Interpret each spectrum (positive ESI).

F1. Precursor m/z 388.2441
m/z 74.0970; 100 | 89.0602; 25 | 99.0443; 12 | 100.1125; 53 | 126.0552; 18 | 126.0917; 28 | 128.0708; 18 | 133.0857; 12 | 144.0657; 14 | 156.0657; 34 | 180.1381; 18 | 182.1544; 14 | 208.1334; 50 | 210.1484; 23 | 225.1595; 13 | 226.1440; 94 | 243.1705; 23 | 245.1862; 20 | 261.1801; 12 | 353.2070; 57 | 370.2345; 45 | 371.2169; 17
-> The ion is C18H34N3O6+. (p = 0.95). Retention time: 2.9 min.
Assigned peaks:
74.0970: C4H12N+
89.0602: C4H9O2+
99.0443: C5H7O2+
100.1125: C6H14N+
126.0552: C6H8NO2+
126.0917: C7H12NO+
128.0708: C6H10NO2+
133.0857: C6H13O3+
144.0657: C6H10NO3+
156.0657: C7H10NO3+
180.1381: C11H18NO+
182.1544: C11H20NO+
208.1334: C12H18NO2+
226.1440: C12H20NO3+
243.1705: C12H23N2O3+
245.1862: C12H25N2O3+
370.2345: C18H32N3O5+ loss of H2O

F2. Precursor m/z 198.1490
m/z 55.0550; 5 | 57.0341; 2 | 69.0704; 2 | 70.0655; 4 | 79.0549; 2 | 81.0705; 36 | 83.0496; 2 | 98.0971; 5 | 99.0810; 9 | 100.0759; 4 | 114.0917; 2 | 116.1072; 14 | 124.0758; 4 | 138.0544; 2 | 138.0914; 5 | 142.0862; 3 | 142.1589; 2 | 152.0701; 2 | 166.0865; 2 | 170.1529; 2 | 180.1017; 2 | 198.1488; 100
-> The ion is C11H20NO2+. (p = 0.96). Retention time: 3.0 min.
Assigned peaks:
55.0550: C4H7+
57.0341: C3H5O+
69.0704: C5H9+
70.0655: C4H8N+
79.0549: C6H7+
81.0705: C6H9+
83.0496: C5H7O+
98.0971: C6H12N+
99.0810: C6H11O+ loss of C5H9NO
100.0759: C5H10NO+ loss of C6H10O
114.0917: C6H12NO+ loss of C5H8O
116.1072: C6H14NO+ loss of C5H6O
124.0758: C7H10NO+ loss of C4H10O
138.0914: C8H12NO+ loss of C3H8O
142.0862: C7H12NO2+ loss of C4H8
142.1589: C9H20N+ loss of C2O2
198.1488: precursor

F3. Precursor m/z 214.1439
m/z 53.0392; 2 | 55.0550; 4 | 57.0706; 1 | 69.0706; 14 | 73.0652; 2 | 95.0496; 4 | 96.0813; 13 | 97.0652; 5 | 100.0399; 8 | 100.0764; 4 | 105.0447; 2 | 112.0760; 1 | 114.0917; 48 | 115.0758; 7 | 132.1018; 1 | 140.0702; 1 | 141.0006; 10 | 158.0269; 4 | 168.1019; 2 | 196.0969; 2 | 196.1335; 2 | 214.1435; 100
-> The ion is C11H20NO3+. (p = 1.00). Retention time: 3.0 min.
Assigned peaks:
53.0392: C4H5+
55.0550: C4H7+
69.0706: C5H9+
95.0496: C6H7O+
96.0813: C6H10N+
97.0652: C6H9O+
100.0399: C4H6NO2+
100.0764: C5H10NO+
114.0917: C6H12NO+
115.0758: C6H11O2+ loss of C5H9NO
168.1019: C9H14NO2+ loss of C2H6O
214.1435: precursor

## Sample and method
Source given for the study: environmental samples
Instrument: Q Exactive HF
Preparation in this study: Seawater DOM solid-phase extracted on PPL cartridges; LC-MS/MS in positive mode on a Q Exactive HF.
Extract: PPL solid-phase extraction
Material: seawater dissolved organic matter
Method: LC-MS/MS positive mode, Q Exactive HF
Setting: incubation experiment E1
Data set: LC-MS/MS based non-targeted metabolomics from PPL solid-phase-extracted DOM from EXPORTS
